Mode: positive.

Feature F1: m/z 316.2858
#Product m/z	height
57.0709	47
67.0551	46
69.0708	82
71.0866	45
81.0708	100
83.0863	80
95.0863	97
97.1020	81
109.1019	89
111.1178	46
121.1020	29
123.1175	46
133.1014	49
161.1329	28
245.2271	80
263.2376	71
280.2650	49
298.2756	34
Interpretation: Ion formula C18H38NO3+; adduct and structure open. Elutes at 601 s.
Fragment ions: 57.0709 C4H9+ | 67.0551 C5H7+ | 69.0708 C5H9+ | 71.0866 C5H11+ | 81.0708 C6H9+ | 83.0863 C6H11+ | 95.0863 C7H11+ | 97.1020 C7H13+ | 109.1019 C8H13+ | 111.1178 C8H15+ | 121.1020 C9H13+ | 123.1175 C9H15+ | 133.1014 C10H13+ | 161.1329 C12H17+ | 245.2271 C18H29+ | 263.2376 C18H31O+ | 280.2650 C18H34NO+ | 298.2756 C18H36NO2+

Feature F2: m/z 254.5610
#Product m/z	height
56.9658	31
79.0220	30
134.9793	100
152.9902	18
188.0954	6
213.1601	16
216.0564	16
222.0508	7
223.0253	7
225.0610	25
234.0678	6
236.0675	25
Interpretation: No confident match or formula. Elutes at 606 s.

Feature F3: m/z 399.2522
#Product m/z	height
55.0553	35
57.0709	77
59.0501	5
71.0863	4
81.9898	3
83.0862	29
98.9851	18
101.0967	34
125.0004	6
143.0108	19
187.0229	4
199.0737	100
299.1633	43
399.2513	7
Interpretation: C18H39O7P, seen as [M+H]+; assigned to Tri(butoxyethyl)phosphate, CCCCOCCOP(=O)(OCCOCCCC)OCCOCCCC. Elutes at 669 s.
Fragment ions: 55.0553 C4H7+ | 57.0709 C4H9+ | 59.0501 C3H7O+ | 83.0862 C6H11+ | 98.9851 H4O4P+ | 101.0967 C6H13O+ | 125.0004 C2H6O4P+ | 143.0108 C2H8O5P+ | 199.0737 C6H16O5P+ | 299.1633 C12H28O6P+ | 399.2513 C18H40O7P+ (precursor)
Chance of each structure for C18H39O7P [M+H]+: 0.97 Tri(butoxyethyl)phosphate, CCCCOCCOP(=O)(OCCOCCCC)OCCOCCCC | 0.03 not listed

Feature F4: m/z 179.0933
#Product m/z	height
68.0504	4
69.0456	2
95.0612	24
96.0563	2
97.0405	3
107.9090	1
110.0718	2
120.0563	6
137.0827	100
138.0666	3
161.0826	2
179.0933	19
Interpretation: Ion formula C8H11N4O+; adduct and structure open. Elutes at 725 s.
Fragment ions: 68.0504 C4H6N+ | 95.0612 C5H7N2+ | 120.0563 C6H6N3+ | 137.0827 C6H9N4+ | 179.0933 C8H11N4O+ (precursor)

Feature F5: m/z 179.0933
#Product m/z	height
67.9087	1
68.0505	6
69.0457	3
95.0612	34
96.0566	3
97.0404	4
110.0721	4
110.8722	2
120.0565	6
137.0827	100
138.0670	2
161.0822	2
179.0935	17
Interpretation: Ion formula C8H11N4O+; adduct and structure open. Elutes at 781 s.
Fragment ions: 68.0505 C4H6N+ | 95.0612 C5H7N2+ | 97.0404 C4H5N2O+ | 110.0721 C5H8N3+ | 120.0565 C6H6N3+ | 137.0827 C6H9N4+ | 179.0935 C8H11N4O+ (precursor)

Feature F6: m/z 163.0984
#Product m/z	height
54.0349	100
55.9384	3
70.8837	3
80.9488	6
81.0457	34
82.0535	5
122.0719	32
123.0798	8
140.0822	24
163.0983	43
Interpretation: Ion formula C8H11N4+; adduct and structure open. Elutes at 790 s.
Fragment ions: 54.0349 C3H4N+ | 81.0457 C4H5N2+ | 122.0719 C6H8N3+ | 163.0983 C8H11N4+ (precursor)

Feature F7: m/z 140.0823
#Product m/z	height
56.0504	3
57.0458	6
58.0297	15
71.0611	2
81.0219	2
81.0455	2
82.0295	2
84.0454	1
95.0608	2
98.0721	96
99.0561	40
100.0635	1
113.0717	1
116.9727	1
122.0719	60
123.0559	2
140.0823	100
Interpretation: Ion formula C6H10N3O+; adduct and structure open. Elutes at 902 s.
Fragment ions: 57.0458 C2H5N2+ | 58.0297 C2H4NO+ | 98.0721 C4H8N3+ | 99.0561 C4H7N2O+ | 122.0719 C6H8N3+ | 140.0823 C6H10N3O+ (precursor)

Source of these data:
Mass spectrometer: Q Exactive
Sample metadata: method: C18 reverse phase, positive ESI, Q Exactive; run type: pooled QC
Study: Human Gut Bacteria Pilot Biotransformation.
Keywords: biotransformation, hamburger
Accession: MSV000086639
